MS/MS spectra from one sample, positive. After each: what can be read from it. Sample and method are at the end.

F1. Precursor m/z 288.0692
[152.0167 100] [C7H6NOS+] [136.0220 21] [C7H6NS+] [270.0585 21] [C15H12NO2S+] [201.0552 9] [C12H9O3+] [242.0635 8] [C14H12NOS+] [148.0219 7] [C8H6NS+] [153.0202 6] [120.0572 5] [176.0169 4] [271.0621 3] [107.0493 2] [119.0495 2]
What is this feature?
Ion C15H14NO3S+, likely [M+H]+ of C15H13NO3S; structure open. Class: Benzothiazepines. (p = 0.98). Eluted at 211 s.
Structure candidates for C15H13NO3S [M+H]+, most likely first: O=C1Nc2ccccc2SC(c2ccc(O)cc2)C1O (in silico) (24%) | not listed (76%)

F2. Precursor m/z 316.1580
[250.1439 100] [C14H20NO3+] [154.1228 65] [C9H16NO+] [166.1228 49] [C10H16NO+] [208.1335 32] [C12H18NO2+] [226.1439 20] [C12H20NO3+] [232.1334 20] [C14H18NO2+] [251.1473 16] [233.1416 14] [C14H19NO2+•] [280.1367 13] [C15H22NO2S+] [61.0111 13] [C2H5S+] [316.1550 10] [precursor] [86.0965 10] [C5H12N+] [298.1469 10] [C15H24NO3S+] [184.0762 10] [C12H10NO+] [194.1180 9] [C11H16NO2+] [97.0285 9] [C5H5O2+] [145.0320 7] [C6H9O2S+] [158.1173 7] [C8H16NO2+] [192.1021 7] [C11H14NO2+] [155.1261 7] [210.1489 7] [C12H20NO2+] [167.1262 6] [222.1491 6] [C13H20NO2+] [95.0858 6] [C7H11+] [169.1016 5] [C13H13+] [270.1129 5] [109.1016 5] [C8H13+] [300.1237 4]
Annotation?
Ion C15H26NO4S+, likely [M+H]+ of C15H25NO4S; structure open. (p = 0.90). Eluted at 213 s.

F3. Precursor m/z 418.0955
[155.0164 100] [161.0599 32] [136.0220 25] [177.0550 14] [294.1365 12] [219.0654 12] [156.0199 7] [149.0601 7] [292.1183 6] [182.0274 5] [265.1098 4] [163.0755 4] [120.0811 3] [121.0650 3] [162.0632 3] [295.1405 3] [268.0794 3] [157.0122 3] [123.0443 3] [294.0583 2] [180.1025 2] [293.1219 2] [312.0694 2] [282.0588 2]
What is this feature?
Not annotated. Eluted at 204 s.

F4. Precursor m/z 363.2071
[363.2068 100] [precursor] [110.0966 46] [C7H12N+] [193.1017 16] [C15H13+] [105.0336 14] [C7H5O+] [82.0653 9] [C5H8N+] [293.2111 8] [236.1071 7] [C16H14NO+] [275.2007 5] [154.0864 4] [C8H12NO2+] [111.0999 3] [194.1050 2] [115.0544 2] [C9H7+] [81.0700 2] [C6H9+] [311.2218 2] [91.0542 2] [C7H7+ benzyl/tropylium] [106.0369 1] [237.1105 1] [149.0962 1]
Best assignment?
[M+H]+ of Solifenacin (C23H26N2O2); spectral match. O=C(OC1CN2CCC1CC2)N1CCc2ccccc2C1c1ccccc1. Eluted at 224 s.

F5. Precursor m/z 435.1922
[84.0809 100] [C5H10N+] [212.0710 40] [C13H10NO2+] [315.1705 32] [C18H23N2O3+] [130.0867 28] [C6H12NO2+] [269.1651 24] [C17H21N2O+] [295.1443 23] [C18H19N2O2+] [435.1911 19] [precursor] [230.0812 16] [C13H12NO3+] [289.0860 12] [C19H13O3+] [186.0919 11] [C12H12NO+] [389.1864 11] [C24H25N2O3+] [180.1024 8] [C10H14NO2+] [124.0398 7] [C6H6NO2+] [306.1125 7] [C19H16NO3+] [81.0337 7] [C5H5O+] [116.0709 6] [C5H10NO2+] [86.0965 6] [C5H12N+] [120.0811 6] [C8H10N+] [316.1734 6] [85.0843 5] [213.0749 5] [95.0855 5] [C7H11+] [137.0603 5] [C8H9O2+] [270.1691 4] [95.0492 4] [C6H7O+] [313.1555 4] [C18H21N2O3+] [162.0915 4] [296.1476 4]
What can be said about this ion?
Ion formula C25H27N2O5+; adduct and structure open. (p = 0.94). Eluted at 214 s.

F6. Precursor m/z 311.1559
[109.0450 100] [C7H6F+ fluorobenzyl] [311.1554 53] [precursor] [262.1029 43] [C18H13FN+] [116.0497 16] [C8H6N+] [293.1449 12] [C19H18FN2+] [99.0441 11] [263.1061 9] [234.0713 9] [C16H9FN+] [156.0765 8] [156.0117 8] [110.0484 7] [168.1023 6] [70.0655 6] [C4H8N+] [136.1124 5] [C9H14N+] [147.0443 5] [154.1231 4] [C9H16NO+] [108.0445 4] [C6H6NO+] [166.0654 4] [C12H8N+] [280.1133 4] [C18H15FNO+] [247.0792 4] [152.1074 4] [208.1335 3] [242.0962 3] [180.0660 3] [221.0636 3] [277.1440 3] [81.0701 3] [107.0858 3]
Annotation?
Best structure, with high confidence: N-desmethyl-citalopram, CNCCCC1(c2ccc(F)cc2)OCc2cc(C#N)ccc21 (C19H19FN2O, [M+H]+). Class: Benzene and substituted derivatives. (p = 0.92). Eluted at 214 s.
Structure candidates for C19H19FN2O [M+H]+, most likely first: N-desmethyl-citalopram, CNCCCC1(c2ccc(F)cc2)OCc2cc(C#N)ccc21 (92%) | not listed (8%)

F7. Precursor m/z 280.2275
[219.1745 100] [C15H23O+] [220.1778 16] [62.0605 12] [C2H8NO+] [203.1435 3]
Identity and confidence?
Ion C17H30NO2+, likely [M+H]+ of C17H29NO2; structure open. Class: Benzene and substituted derivatives. (p = 0.96). Eluted at 212 s.
Structure candidates for C17H29NO2 [M+H]+, most likely first: 2,6-ditert-butyl-4-[(2-hydroxyethylamino)methyl]phenol, CC(C)(C)c1cc(CNCCO)cc(C(C)(C)C)c1O (35%) | not listed (65%)

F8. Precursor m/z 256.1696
[167.0857 100] [C13H11+] [168.0890 15] [224.1283 10] [228.1019 7] [182.0969 4] [C13H12N+] [238.1437 4] [210.0918 3] [196.1337 3]
Identity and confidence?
Ion formula C17H22NO+; adduct and structure open. (p = 0.99). Eluted at 203 s.

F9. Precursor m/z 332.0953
[196.0433 100] [C9H10NO2S+] [178.0324 93] [C9H8NOS+] [180.0480 48] [C9H10NOS+] [150.0375 28] [C8H8NS+] [170.0636 16] [C8H12NOS+] [107.0493 15] [C7H7O+] [197.0469 10] [152.0531 9] [C8H10NS+] [179.0360 8] [314.0847 7] [C17H16NO3S+] [296.0742 6] [C17H14NO2S+] [135.0444 5] [C8H7O2+] [124.0219 5] [C6H6NS+] [181.0517 5] [119.0732 4] [168.0480 3] [136.0220 3] [109.0108 3] [198.0391 3] [332.0951 3] [precursor] [151.0409 2] [286.0899 2] [179.0706 2]
What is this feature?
Ion C17H18NO4S+, likely [M+H]+ of C17H17NO4S; structure open. Class: Benzothiazepines. (p = 1.00). Eluted at 203 s.
Structure candidates for C17H17NO4S [M+H]+, most likely first: O=C1C(O)C(c2ccc(O)cc2)Sc2ccccc2N1CCO (in silico) (19%) | O=C1C(O)C(c2ccccc2O)Sc2ccccc2N1CCO (in silico) (3%) | not listed (78%)

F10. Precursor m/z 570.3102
[412.3214 100] [C27H42NO2+] [161.1326 92] [C12H17+] [255.2110 74] [C19H27+] [510.2900 70] [C27H44NO6S+] [70.0655 66] [C4H8N+] [353.1783 60] [C19H29O4S+] [89.0598 47] [430.3318 42] [C27H44NO3+] [121.0651 40] [C8H9O+] [394.3107 36] [C27H40NO+] [570.3098 34] [precursor] [413.3249 33] [161.0962 26] [C11H13O+] [511.2934 22] [273.2215 22] [C19H29O+] [463.2514 21] [C26H39O5S+] [133.0863 21] [81.0337 19] [C5H5O+] [147.1171 16] [C11H15+] [165.0912 15] [C10H13O2+] [431.3350 15] [256.2143 15] [95.0855 15] [C7H11+] [365.2840 14] [C26H37O+] [87.0442 14] [C4H7O2+] [95.0493 14] [C6H7O+] [120.0811 13] [C8H10N+] [100.0758 13] [C5H10NO+]
Annotation?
Ion C29H48NO8S+, likely [M+H]+ of C29H47NO8S; structure open. Class: Steroids and steroid derivatives. (p = 0.92). Eluted at 209 s.

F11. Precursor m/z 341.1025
[195.0294 100] [C9H7O5+] [283.0603 40] [C16H11O5+] [147.0808 16] [C10H11O+] [196.0328 11] [72.0811 8] [284.0636 7] [341.1020 6] [precursor] [197.1290 6] [199.1811 5] [86.0966 4] [98.0602 4] [225.1597 4] [183.1131 3] [323.0917 2] [215.0708 2] [126.0552 2]
Best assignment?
Ion C19H17O6+, likely [M+H]+ of C19H16O6; structure open. (p = 0.95). Eluted at 221 s.

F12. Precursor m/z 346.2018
[346.2015 100] [precursor] [102.0915 47] [C5H12NO+] [164.0167 36] [163.0391 33] [C9H7O3+] [201.0917 32] [C13H13O2+] [245.1176 31] [C15H17O3+] [219.1745 30] [C15H23O+] [123.0444 27] [C7H7O2+] [86.0966 22] [C5H12N+] [275.2007 20] [C18H27O2+] [149.0599 20] [C9H9O2+] [84.0810 20] [C5H10N+] [107.0857 20] [C8H11+] [210.0226 19] [154.0865 17] [C8H12NO2+] [67.0546 17] [C5H7+] [109.1014 17] [C8H13+] [227.1073 17] [C15H15O2+] [183.0810 16] [C13H11O+] [55.0184 16] [C3H3O+] [81.0701 16] [C6H9+] [155.1069 15] [C9H15O2+] [137.0602 14] [C8H9O2+] [93.0701 14] [C7H9+] [81.0338 14] [C5H5O+] [173.1174 14] [C9H17O3+] [69.0702 14] [C5H9+] [85.0650 14] [C5H9O+]
Which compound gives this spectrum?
Ion formula C20H28NO4+; adduct and structure open. (p = 0.96). Eluted at 219 s.

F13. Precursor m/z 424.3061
[371.2586 100] [C24H35O3+] [353.2479 44] [C24H33O2+] [179.0164 33] [84.0809 30] [372.2621 27] [81.0337 22] [C5H5O+] [116.0710 20] [168.1020 18] [C9H14NO2+] [389.2693 16] [C24H37O4+] [86.0966 15] [137.0603 15] [C8H9O2+] [188.0709 14] [C11H10NO2+] [354.2515 14] [107.0857 13] [C8H11+] [81.0701 13] [C6H9+] [245.1537 11] [159.1169 10] [C12H15+] [166.1229 10] [C10H16NO+] [95.0856 10] [C7H11+] [145.1016 10] [C11H13+] [259.1698 9] [85.0650 9] [C5H9O+] [111.0554 9] [197.1329 8] [C15H17+] [335.2375 8] [C24H31O+] [74.0968 8] [101.0600 8] [C5H9O2+] [95.0492 8] [C6H7O+]
What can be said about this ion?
Ion formula C24H42NO5+; adduct and structure open. (p = 1.00). Eluted at 222 s.

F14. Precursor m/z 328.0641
[194.0276 100] [C9H8NO2S+] [282.0585 38] [C16H12NO2S+] [254.0635 30] [C15H12NOS+] [191.0343 13] [C10H7O4+] [195.0312 9] [309.1123 9] [168.1021 8] [283.0617 8] [267.0653 6] [C16H11O4+] [293.2110 4] [255.0672 4] [105.0701 4] [252.0479 3] [300.0689 3] [179.0342 3] [310.0531 3] [310.1161 3] [205.0497 3] [328.0639 3] [precursor] [196.0235 2] [114.0552 2] [275.2007 2] [241.0560 2] [192.0377 2] [91.0543 2]
Annotation?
Best ion formula, uncertain: C17H14NO4S+. (p = 0.55). Eluted at 226 s.

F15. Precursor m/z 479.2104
[238.1228 100] [C16H16NO+] [268.1334 90] [C17H18NO2+] [211.1122 17] [C15H15O+] [239.1263 16] [269.1369 15] [479.2099 14] [precursor] [449.1992 9] [C27H30ClN2O2+] [224.0839 7] [C12H15ClNO+] [91.0543 7] [C7H7+] [182.0970 6] [C13H12N+] [210.0917 6] [C14H12NO+] [117.0701 5] [C9H9+] [167.0857 4] [104.1071 4] [250.1228 4] [103.0544 3] [212.1074 3] [432.1721 3] [450.2025 3] [181.1012 3] [212.1159 2] [252.1383 2] [86.0966 2] [74.0603 2]
Annotation?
Ion C28H32ClN2O3+, likely [M+H]+ of C28H31ClN2O3; structure open. Class: Benzene and substituted derivatives. (p = 0.99). Eluted at 217 s.

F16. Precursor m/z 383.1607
[202.0869 100] [C12H12NO2+] [159.0919 67] [C10H11N2+] [160.0759 31] [C10H10NO+] [123.0443 29] [C7H7O2+] [219.1130 29] [C12H15N2O2+] [323.1393 25] [C19H19N2O3+] [203.0902 13] [160.0950 8] [187.0870 8] [C11H11N2O+] [130.0655 7] [C9H8N+] [132.0812 7] [C9H10N+] [170.0603 7] [C11H8NO+] [324.1425 5] [220.1165 5] [177.0548 5] [C10H9O3+] [259.1208 4] [161.0789 3] [178.0583 3] [137.0602 3] [351.1336 3] [188.0710 3] [225.1023 2] [383.1618 2] [precursor] [165.0547 2] [365.1500 2]
Annotation?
Ion C21H23N2O5+, likely [M+H]+ of C21H22N2O5; structure open. Class: Carboxylic acids and derivatives. (p = 0.98). Eluted at 218 s.
Structure candidates for C21H22N2O5 [M+H]+, most likely first: COC(=O)C(Cc1c[nH]c2ccccc12)NC(=O)CCc1ccc(O)c(O)c1 (45%) | not listed (55%)

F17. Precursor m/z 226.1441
[166.1229 100] [C10H16NO+] [226.1439 30] [precursor] [194.1182 14] [C11H16NO2+] [167.1261 13] [100.1122 12] [C6H14N+] [152.0569 5] [208.1336 5] [C12H18NO2+] [138.1280 5] [C9H16N+] [209.1652 4]
Identity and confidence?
Ion C12H20NO3+, likely [M+H]+ of C12H19NO3; structure open. Class: Carboxylic acids and derivatives. (p = 0.97). Eluted at 222 s.
Structure candidates for C12H19NO3 [M+H]+, most likely first: methyl 2-(3-oxo-2-azaspiro[4.5]decan-2-yl)acetate, COC(=O)CN1CC2(CCCCC2)CC1=O (in silico) (20%) | not listed (80%)

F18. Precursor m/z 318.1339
[201.0553 100] [C12H9O3+] [202.0586 15] [91.0543 10] [C7H7+] [194.1182 9] [C11H16NO2+] [228.2325 6] [143.0495 6] [C10H7O+] [171.0443 5] [C11H7O2+] [229.1334 5] [318.1338 4] [precursor] [115.0545 3] [173.0599 3] [192.1027 3] [58.0656 3] [289.1547 3] [257.1283 3]
Best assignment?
Ion formula C17H20NO5+; adduct and structure open. (p = 0.97). Eluted at 225 s.

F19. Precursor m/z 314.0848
[180.0481 100] [C9H10NOS+] [296.0742 25] [C17H14NO2S+] [314.0848 12] [precursor] [181.0516 10] [136.0220 9] [C7H6NS+] [220.0429 7] [C11H10NO2S+] [297.0776 6] [194.0276 4] [C9H8NO2S+] [268.0791 3] [286.0896 3] [148.0219 3] [150.0375 3] [182.0438 2] [117.0575 2] [176.0531 2] [174.0375 2] [119.0494 2]
Best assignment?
Ion formula C17H16NO3S+; adduct and structure open. (p = 0.98). Eluted at 220 s.

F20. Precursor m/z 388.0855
[194.0276 100] [C9H8NO2S+] [282.0585 23] [C16H12NO2S+] [254.0635 14] [C15H12NOS+] [164.0166 9] [C8H6NOS+] [195.0312 8] [210.0224 5] [C9H8NO3S+] [283.0620 4] [136.0220 3] [310.0532 3] [300.0689 3] [328.0641 3] [255.0668 3] [192.0119 3] [196.0233 2]
Which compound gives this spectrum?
Ion C19H18NO6S+, likely [M+H]+ of C19H17NO6S; structure open. (p = 0.94). Eluted at 226 s.

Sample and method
Species: Homo sapiens
Instrument: Q Exactive
Preparation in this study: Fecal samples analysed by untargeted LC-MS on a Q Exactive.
Material: feces
Clinical group: inflammatory bowel disease
Title: IBD Stool Samples Metabolomics
Accession: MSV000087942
